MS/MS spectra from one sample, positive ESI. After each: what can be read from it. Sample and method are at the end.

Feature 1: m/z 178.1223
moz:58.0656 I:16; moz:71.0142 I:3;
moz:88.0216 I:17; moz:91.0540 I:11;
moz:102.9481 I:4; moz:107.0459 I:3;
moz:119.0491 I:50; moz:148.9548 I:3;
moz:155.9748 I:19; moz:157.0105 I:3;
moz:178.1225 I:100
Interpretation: The ion is C11H16NO+. Elutes at 4.4 min.
Peak assignments: 58.0656 C3H8N+; 91.0540 C7H7+; 119.0491 C8H7O+; 178.1225 C11H16NO+ (precursor)
Candidates for C11H16NO [M]+, with the chance of each: trimethyl(phenacyl)azanium, C[N+](C)(C)CC(=O)c1ccccc1: 23%; (3-formylphenyl)methyl-trimethylazanium, C[N+](C)(C)Cc1cccc(C=O)c1: 18%; (2-formylphenyl)methyl-trimethylazanium, C[N+](C)(C)Cc1ccccc1C=O: 17%; (4-formylphenyl)methyl-trimethylazanium, C[N+](C)(C)Cc1ccc(C=O)cc1: 4%; none of these: 38%

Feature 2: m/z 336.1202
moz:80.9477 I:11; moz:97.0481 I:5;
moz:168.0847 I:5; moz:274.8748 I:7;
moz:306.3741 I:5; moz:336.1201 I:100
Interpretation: Unknown. Elutes at 5.9 min.

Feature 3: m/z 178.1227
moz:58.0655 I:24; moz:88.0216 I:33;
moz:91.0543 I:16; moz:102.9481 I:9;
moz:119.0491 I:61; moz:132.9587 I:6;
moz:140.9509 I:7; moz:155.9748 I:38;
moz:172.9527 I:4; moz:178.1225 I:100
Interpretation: The ion is C11H16NO+. Elutes at 5.9 min.
Peak assignments: 58.0655 C3H8N+; 91.0543 C7H7+; 119.0491 C8H7O+; 178.1225 C11H16NO+ (precursor)
Candidates for C11H16NO [M]+, with the chance of each: trimethyl(phenacyl)azanium, C[N+](C)(C)CC(=O)c1ccccc1: 23%; (3-formylphenyl)methyl-trimethylazanium, C[N+](C)(C)Cc1cccc(C=O)c1: 18%; (2-formylphenyl)methyl-trimethylazanium, C[N+](C)(C)Cc1ccccc1C=O: 17%; (4-formylphenyl)methyl-trimethylazanium, C[N+](C)(C)Cc1ccc(C=O)cc1: 4%; none of these: 38%

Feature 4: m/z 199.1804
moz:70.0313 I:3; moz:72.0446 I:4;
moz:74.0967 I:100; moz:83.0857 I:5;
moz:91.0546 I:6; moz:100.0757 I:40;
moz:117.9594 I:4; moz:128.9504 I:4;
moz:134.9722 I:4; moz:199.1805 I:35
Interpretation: Ion C11H23N2O+, likely [M+H]+ of C11H22N2O; structure open. Class: Organic carbonic acids and derivatives. Elutes at 6.6 min.
Peak assignments: 72.0446 C3H6NO+; 74.0967 C4H12N+; 83.0857 C6H11+; 91.0546 C7H7+; 100.0757 C5H10NO+; 199.1805 C11H23N2O+ (precursor)
Candidates for C11H22N2O [M+H]+, with the chance of each: 3-cyclohexyl-1,1-diethylurea, CCN(CC)C(=O)NC1CCCCC1: 20%; none of these: 80%

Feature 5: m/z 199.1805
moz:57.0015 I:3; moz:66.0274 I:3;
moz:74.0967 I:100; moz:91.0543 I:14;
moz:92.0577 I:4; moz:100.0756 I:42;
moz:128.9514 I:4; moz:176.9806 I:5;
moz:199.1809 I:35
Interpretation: Ion C11H23N2O+, likely [M+H]+ of C11H22N2O; structure open. Class: Organic carbonic acids and derivatives. Elutes at 4.1 min.
Peak assignments: 74.0967 C4H12N+; 91.0543 C7H7+; 100.0756 C5H10NO+; 199.1809 C11H23N2O+ (precursor)
Candidates for C11H22N2O [M+H]+, with the chance of each: 3-cyclohexyl-1,1-diethylurea, CCN(CC)C(=O)NC1CCCCC1: 21%; none of these: 79%

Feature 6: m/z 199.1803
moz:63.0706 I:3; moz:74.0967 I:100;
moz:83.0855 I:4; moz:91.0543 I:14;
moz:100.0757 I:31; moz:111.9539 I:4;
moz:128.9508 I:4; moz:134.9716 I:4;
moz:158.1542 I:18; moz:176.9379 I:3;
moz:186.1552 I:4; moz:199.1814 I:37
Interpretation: Ion C11H23N2O+, likely [M+H]+ of C11H22N2O; structure open. Class: Organic carbonic acids and derivatives. Elutes at 4.6 min.
Peak assignments: 74.0967 C4H12N+; 83.0855 C6H11+; 91.0543 C7H7+; 100.0757 C5H10NO+; 158.1542 C9H20NO+; 199.1814 C11H23N2O+ (precursor)
Candidates for C11H22N2O [M+H]+, with the chance of each: 3-cyclohexyl-1,1-diethylurea, CCN(CC)C(=O)NC1CCCCC1: 30%; none of these: 70%

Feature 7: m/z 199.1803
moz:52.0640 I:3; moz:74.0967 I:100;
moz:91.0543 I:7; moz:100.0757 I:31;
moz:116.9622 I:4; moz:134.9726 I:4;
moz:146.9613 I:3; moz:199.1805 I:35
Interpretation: Ion C11H23N2O+, likely [M+H]+ of C11H22N2O; structure open. Class: Organic carbonic acids and derivatives. Elutes at 5.6 min.
Peak assignments: 74.0967 C4H12N+; 91.0543 C7H7+; 100.0757 C5H10NO+; 199.1805 C11H23N2O+ (precursor)
Candidates for C11H22N2O [M+H]+, with the chance of each: 3-cyclohexyl-1,1-diethylurea, CCN(CC)C(=O)NC1CCCCC1: 20%; none of these: 80%

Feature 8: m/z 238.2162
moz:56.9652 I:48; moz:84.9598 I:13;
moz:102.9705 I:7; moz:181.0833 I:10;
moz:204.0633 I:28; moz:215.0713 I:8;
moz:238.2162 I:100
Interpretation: No annotation. Elutes at 5.5 min.

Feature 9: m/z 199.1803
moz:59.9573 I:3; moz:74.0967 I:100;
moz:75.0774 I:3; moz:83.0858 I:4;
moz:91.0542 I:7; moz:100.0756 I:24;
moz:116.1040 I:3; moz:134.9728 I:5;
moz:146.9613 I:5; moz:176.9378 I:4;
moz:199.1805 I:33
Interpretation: Ion C11H23N2O+, likely [M+H]+ of C11H22N2O; structure open. Class: Organic carbonic acids and derivatives. Elutes at 5.1 min.
Peak assignments: 74.0967 C4H12N+; 83.0858 C6H11+; 91.0542 C7H7+; 100.0756 C5H10NO+; 199.1805 C11H23N2O+ (precursor)
Candidates for C11H22N2O [M+H]+, with the chance of each: 3-cyclohexyl-1,1-diethylurea, CCN(CC)C(=O)NC1CCCCC1: 20%; none of these: 80%

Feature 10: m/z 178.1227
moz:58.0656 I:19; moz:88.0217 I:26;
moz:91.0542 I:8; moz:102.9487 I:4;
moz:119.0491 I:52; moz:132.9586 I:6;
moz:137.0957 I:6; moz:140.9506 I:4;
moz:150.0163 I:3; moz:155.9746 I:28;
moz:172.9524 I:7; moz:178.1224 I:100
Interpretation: The ion is C11H16NO+. Elutes at 4.9 min.
Peak assignments: 58.0656 C3H8N+; 91.0542 C7H7+; 119.0491 C8H7O+; 137.0957 C9H13O+; 178.1224 C11H16NO+ (precursor)
Candidates for C11H16NO [M]+, with the chance of each: trimethyl(phenacyl)azanium, C[N+](C)(C)CC(=O)c1ccccc1: 23%; (3-formylphenyl)methyl-trimethylazanium, C[N+](C)(C)Cc1cccc(C=O)c1: 18%; (2-formylphenyl)methyl-trimethylazanium, C[N+](C)(C)Cc1ccccc1C=O: 17%; (4-formylphenyl)methyl-trimethylazanium, C[N+](C)(C)Cc1ccc(C=O)cc1: 4%; none of these: 38%

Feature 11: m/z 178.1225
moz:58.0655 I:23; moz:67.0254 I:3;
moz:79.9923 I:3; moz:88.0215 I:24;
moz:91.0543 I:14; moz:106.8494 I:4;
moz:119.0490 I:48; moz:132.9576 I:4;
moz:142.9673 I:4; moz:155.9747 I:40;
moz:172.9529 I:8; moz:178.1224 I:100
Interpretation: The ion is C11H16NO+. Elutes at 5.4 min.
Peak assignments: 58.0655 C3H8N+; 91.0543 C7H7+; 119.0490 C8H7O+; 178.1224 C11H16NO+ (precursor)
Candidates for C11H16NO [M]+, with the chance of each: trimethyl(phenacyl)azanium, C[N+](C)(C)CC(=O)c1ccccc1: 23%; (3-formylphenyl)methyl-trimethylazanium, C[N+](C)(C)Cc1cccc(C=O)c1: 18%; (2-formylphenyl)methyl-trimethylazanium, C[N+](C)(C)Cc1ccccc1C=O: 17%; (4-formylphenyl)methyl-trimethylazanium, C[N+](C)(C)Cc1ccc(C=O)cc1: 4%; none of these: 38%

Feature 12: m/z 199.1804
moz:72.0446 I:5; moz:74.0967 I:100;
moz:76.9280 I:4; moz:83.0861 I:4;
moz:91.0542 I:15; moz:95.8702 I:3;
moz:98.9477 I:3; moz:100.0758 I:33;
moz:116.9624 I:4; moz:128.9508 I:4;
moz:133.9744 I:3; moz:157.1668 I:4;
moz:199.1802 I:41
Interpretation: Ion C11H23N2O+, likely [M+H]+ of C11H22N2O; structure open. Class: Organic carbonic acids and derivatives. Elutes at 6.1 min.
Peak assignments: 72.0446 C3H6NO+; 74.0967 C4H12N+; 91.0542 C7H7+; 100.0758 C5H10NO+; 199.1802 C11H23N2O+ (precursor)
Candidates for C11H22N2O [M+H]+, with the chance of each: 3-cyclohexyl-1,1-diethylurea, CCN(CC)C(=O)NC1CCCCC1: 20%; none of these: 80%

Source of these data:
Mass spectrometer: Q Exactive
Study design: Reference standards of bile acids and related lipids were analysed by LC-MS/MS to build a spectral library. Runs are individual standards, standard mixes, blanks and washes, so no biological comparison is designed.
Run details: material: bile acid standard mix; method: C18 reverse phase, positive ESI, Q Exactive; run type: standard
Project: ONR Primary Bile acids
Accession: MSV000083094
